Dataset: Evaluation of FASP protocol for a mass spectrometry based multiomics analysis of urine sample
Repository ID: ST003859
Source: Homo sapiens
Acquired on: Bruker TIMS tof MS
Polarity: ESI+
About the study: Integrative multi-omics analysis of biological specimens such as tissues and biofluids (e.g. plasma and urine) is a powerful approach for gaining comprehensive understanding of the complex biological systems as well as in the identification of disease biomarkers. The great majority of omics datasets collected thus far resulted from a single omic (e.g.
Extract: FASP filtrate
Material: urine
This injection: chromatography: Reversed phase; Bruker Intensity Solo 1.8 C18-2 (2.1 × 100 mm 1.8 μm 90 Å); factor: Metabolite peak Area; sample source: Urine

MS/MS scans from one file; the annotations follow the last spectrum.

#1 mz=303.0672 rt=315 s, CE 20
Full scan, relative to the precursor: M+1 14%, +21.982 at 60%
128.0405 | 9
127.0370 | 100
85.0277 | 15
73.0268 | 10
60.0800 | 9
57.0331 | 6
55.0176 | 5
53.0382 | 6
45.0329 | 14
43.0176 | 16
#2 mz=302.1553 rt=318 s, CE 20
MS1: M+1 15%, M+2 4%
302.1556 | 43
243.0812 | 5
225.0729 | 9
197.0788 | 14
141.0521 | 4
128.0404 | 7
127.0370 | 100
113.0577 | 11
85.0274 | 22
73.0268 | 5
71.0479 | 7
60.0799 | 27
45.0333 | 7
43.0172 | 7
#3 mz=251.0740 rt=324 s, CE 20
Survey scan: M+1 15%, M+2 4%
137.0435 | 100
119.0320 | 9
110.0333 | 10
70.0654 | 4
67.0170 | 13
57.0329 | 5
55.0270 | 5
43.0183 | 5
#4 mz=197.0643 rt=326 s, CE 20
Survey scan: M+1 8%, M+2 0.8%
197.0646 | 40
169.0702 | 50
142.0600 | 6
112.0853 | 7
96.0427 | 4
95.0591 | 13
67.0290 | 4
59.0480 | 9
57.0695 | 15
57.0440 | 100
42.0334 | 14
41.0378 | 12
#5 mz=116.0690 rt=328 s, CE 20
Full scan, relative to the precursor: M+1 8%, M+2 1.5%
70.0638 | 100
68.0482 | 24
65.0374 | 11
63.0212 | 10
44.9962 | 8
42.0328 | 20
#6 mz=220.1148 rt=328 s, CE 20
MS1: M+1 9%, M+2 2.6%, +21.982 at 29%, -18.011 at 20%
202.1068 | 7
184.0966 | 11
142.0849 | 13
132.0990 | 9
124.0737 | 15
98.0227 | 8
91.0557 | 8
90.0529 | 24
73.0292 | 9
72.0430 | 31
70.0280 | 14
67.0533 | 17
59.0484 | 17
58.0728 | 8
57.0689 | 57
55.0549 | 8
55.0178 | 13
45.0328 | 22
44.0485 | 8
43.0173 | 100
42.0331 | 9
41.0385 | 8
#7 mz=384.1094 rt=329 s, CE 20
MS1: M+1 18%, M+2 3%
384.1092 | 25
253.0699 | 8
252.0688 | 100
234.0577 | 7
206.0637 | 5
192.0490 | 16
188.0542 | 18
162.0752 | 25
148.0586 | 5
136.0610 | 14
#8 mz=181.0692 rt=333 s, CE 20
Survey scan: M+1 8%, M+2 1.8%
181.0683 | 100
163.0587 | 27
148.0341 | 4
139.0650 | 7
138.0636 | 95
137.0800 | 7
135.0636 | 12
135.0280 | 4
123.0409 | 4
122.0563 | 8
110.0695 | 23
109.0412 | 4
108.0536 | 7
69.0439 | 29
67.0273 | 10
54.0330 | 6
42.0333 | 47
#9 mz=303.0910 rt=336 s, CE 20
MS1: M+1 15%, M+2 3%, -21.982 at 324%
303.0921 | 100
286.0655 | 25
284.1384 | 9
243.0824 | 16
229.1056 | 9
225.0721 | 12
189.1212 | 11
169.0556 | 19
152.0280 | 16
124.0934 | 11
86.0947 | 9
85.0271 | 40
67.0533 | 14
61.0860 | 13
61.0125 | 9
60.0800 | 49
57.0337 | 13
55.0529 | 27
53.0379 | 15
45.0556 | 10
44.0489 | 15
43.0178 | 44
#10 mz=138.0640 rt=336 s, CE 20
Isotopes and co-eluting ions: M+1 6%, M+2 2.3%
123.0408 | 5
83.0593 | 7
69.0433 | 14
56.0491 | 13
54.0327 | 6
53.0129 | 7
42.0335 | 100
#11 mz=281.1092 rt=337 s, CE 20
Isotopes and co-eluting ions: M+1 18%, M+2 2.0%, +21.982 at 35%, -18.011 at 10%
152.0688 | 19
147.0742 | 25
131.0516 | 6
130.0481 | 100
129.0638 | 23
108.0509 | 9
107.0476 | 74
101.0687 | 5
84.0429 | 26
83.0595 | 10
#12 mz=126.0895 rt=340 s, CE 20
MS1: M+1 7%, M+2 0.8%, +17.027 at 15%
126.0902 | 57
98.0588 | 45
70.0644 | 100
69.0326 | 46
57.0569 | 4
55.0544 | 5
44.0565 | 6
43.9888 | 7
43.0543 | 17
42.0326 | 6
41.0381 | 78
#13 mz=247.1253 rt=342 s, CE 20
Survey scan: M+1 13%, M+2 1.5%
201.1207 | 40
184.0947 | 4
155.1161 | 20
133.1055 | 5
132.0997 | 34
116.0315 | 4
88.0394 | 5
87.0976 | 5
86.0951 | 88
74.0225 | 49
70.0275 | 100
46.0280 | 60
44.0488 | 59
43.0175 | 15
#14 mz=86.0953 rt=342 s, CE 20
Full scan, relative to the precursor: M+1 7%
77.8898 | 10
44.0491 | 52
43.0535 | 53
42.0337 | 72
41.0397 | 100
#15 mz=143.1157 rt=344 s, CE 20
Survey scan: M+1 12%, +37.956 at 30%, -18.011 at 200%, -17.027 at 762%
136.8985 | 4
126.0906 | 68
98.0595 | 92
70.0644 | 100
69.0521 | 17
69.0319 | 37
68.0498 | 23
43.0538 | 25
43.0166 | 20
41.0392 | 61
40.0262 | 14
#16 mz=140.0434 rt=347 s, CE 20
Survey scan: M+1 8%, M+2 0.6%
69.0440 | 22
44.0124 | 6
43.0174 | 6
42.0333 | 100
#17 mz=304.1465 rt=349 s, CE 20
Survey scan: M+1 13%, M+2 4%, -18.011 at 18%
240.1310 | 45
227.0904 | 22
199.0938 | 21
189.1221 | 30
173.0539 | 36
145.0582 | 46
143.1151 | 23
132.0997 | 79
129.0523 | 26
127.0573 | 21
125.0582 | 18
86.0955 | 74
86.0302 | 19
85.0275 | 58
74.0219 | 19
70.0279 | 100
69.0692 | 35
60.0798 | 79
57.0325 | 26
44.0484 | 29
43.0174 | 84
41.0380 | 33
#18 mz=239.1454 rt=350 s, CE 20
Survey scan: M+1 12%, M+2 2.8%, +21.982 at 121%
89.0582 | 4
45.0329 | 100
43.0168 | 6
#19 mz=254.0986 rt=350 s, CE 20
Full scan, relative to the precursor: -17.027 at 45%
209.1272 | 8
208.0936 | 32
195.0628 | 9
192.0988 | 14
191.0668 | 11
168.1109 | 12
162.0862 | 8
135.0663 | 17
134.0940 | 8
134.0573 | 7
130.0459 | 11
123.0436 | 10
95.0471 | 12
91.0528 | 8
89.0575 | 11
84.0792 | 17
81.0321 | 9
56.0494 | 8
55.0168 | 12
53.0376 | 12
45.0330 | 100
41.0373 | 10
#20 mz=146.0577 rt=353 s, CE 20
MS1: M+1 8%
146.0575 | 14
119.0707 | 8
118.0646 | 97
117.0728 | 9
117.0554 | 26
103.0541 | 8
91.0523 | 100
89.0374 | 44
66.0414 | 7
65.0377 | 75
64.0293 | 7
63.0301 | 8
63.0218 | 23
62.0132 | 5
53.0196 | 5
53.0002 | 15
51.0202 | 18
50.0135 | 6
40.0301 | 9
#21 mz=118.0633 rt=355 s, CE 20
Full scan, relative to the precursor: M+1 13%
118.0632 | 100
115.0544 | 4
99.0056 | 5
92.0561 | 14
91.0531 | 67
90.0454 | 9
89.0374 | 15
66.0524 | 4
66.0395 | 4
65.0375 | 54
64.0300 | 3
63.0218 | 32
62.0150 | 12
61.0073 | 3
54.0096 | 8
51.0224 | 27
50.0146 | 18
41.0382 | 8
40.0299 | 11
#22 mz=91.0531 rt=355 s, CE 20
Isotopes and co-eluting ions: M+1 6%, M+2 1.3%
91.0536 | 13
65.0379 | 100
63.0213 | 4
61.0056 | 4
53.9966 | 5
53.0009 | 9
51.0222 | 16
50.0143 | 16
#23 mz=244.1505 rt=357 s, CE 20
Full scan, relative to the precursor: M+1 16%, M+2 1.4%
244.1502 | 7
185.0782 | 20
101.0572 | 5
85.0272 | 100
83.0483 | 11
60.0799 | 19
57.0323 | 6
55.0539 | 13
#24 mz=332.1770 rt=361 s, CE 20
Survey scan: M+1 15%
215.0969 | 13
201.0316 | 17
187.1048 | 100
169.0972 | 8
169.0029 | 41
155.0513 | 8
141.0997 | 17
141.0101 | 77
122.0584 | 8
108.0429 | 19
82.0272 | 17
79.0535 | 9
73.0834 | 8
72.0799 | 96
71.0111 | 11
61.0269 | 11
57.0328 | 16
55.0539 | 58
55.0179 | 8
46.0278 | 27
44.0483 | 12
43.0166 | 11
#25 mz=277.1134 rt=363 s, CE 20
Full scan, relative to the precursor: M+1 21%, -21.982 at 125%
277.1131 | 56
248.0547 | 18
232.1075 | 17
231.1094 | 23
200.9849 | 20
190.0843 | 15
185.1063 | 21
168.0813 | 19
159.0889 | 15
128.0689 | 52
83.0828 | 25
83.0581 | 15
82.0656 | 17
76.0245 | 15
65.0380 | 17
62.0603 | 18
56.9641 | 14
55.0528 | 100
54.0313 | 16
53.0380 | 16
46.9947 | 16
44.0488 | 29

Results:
1 (303.0672): Ion C12H15O9+, likely [M+H]+ of C12H14O9; structure open.
2 (302.1553): Assigned ions: 127.0370 C6H7O3+, 60.0799 C3H10N+. Ion C14H24NO6+, likely [M+H]+ of C14H23NO6; structure open. (p = 0.91)
3 (251.0740): Fragment formulas: 137.0435 C5H5N4O+, 110.0333 C4H4N3O+, 67.0170 C4H3O+. Level 3: related to the [M+H]+ ion of Inosine, O=c1[nH]cnc2c1ncn2C1OC(CO)C(O)C1O, with -H2O (-18.0106 Da). Ion formula C10H11N4O4+. The link is tentative.
4 (197.0643): Peaks explained: 169.0702 C6H9N4O2+, 57.0695 C4H9+, 57.0440 C2H5N2+. Ion C7H9N4O3+, likely [M+H]+ of C7H8N4O3; structure open. (p = 0.97).
Ranked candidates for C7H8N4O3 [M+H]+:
1,3-dimethyluric acid, Cn1c(=O)c2[nH]c(=O)[nH]c2n(C)c1=O 45%
1,9-dimethyluric acid, Cn1c(=O)[nH]c2c([nH]c(=O)n2C)c1=O 7%
CN1C(=O)NC2=NC(=O)N(C)C2C1=O 4%
none of these 44%
5 (116.0690): Fragments: 70.0638 C4H8N+, 68.0482 C4H6N+, 63.0212 C5H3+, 42.0328 C2H4N+. The ion is C5H10NO2+. Possibly formed in the source. (p = 0.97)
6 (220.1148): Assigned ions: 57.0689 C4H9+, 43.0173 C2H3O+. Ion C9H18NO5+, likely [M+H]+ of C9H17NO5; structure open. (p = 0.97).
Ranked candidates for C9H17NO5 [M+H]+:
pantothenic acid, CC(C)(CO)C(O)C(=O)NCCC(=O)O 22%
none of these 78%
7 (384.1094): S-N6-succinyladenosine, O=C(O)CC(Nc1ncnc2c1ncn2C1OC(CO)C(O)C1O)C(=O)O; C14H17N5O8, [M+H]+. No standard was run. Likely class: Purine nucleosides.
Ranked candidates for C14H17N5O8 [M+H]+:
S-N6-succinyladenosine, O=C(O)CC(Nc1ncnc2c1ncn2C1OC(CO)C(O)C1O)C(=O)O 95%
none of these 5%
8 (181.0692): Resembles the [M+H]+ spectrum of 3-Methylxanthine (Cn1c(=O)[nH]c(=O)c2nc[nH]c21, m/z 167.0564); the precursor differs by +CH2. Formula C7H8N4O2, [M+H]+. Likely change: one more CH2 (methylated form or homolog). The formula is firmer than the structure.
9 (303.0910): Ion C13H16N2NaO5+, likely [M+Na]+ of C13H16N2O5; structure open. This ion alone may not settle the call.
10 (138.0640): Ion C6H8N3O+, likely [M+H]+ of C6H7N3O; structure open.
11 (281.1092): Fragment formulas: 130.0481 C5H8NO3+, 107.0476 C7H7O+. Ion C13H17N2O5+, likely [M+H]+ of C13H16N2O5; structure open. Likely class: Carboxylic acids and derivatives. (p = 1.00).
Ranked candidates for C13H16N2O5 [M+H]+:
NC(=O)CCC(NC(=O)Cc1ccc(O)cc1)C(=O)O (in silico) 21%
3-hydroxyphenylacetoylglutamine, NC(=O)CCC(NC(=O)Cc1cccc(O)c1)C(=O)O 8%
none of these 71%
12 (126.0895): The ion is C7H12NO+. Possibly formed in the source.
13 (247.1253): Ion C10H19N2O5+, likely [M+H]+ of C10H18N2O5; structure open.
Ranked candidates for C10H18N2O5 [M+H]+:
beta-Aspartylleucine, CC(C)CC(NC(=O)CC(N)C(=O)O)C(=O)O 35%
none of these 65%
14 (86.0953): Fragment formulas: 44.0491 C2H6N+, 43.0535 C3H7+, 42.0337 C2H4N+, 41.0397 C3H5+. The ion is C5H12N+. Possibly formed in the source. (p = 0.95)
15 (143.1157): Peaks explained: 126.0906 C7H12NO+, 98.0595 C5H8NO+, 70.0644 C4H8N+. The ion is C7H15N2O+. (p = 1.00)
16 (140.0434): The ion is C5H6N3O2+. Possibly formed in the source.
17 (304.1465): Ion C12H22N3O6+, likely [M+H]+ of C12H21N3O6; structure open.
18 (239.1454): Ion C10H23O6+, likely [M+H]+ of C10H22O6; structure open.
Ranked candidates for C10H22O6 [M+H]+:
pentaethylene glycol, OCCOCCOCCOCCOCCO 25%
none of these 75%
19 (254.0986): Ion C12H16NO5+, likely [M+H]+ of C12H15NO5; structure open. Likely class: Carboxylic acids and derivatives. (p = 0.95)
20 (146.0577): The ion is C9H8NO+. Possibly formed in the source.
21 (118.0633): Fragment formulas: 91.0531 C7H7+, 89.0374 C7H5+, 65.0375 C5H5+, 63.0218 C5H3+, 51.0224 C4H3+, 41.0382 C3H5+. The ion is C8H8N+. Likely class: Indoles and derivatives. Possibly formed in the source. (p = 1.00) Possibly an in-source product of 20.
22 (91.0531): Peaks explained: 65.0379 C5H5+, 63.0213 C5H3+, 51.0222 C4H3+. The ion is C7H7+. (p = 0.99)
23 (244.1505): The ion is C12H22NO4+. Likely class: Fatty Acyls.
24 (332.1770): Main product ions: 187.1048 C8H15N2O3+, 72.0799 C4H10N+, 55.0539 C4H7+, 46.0278 CH4NO+. Ion C14H26N3O6+, likely [M+H]+ of C14H25N3O6; structure open. (p = 0.91)
25 (277.1134): The ion is C12H18N2NaO4+. This ion alone may not settle the call.
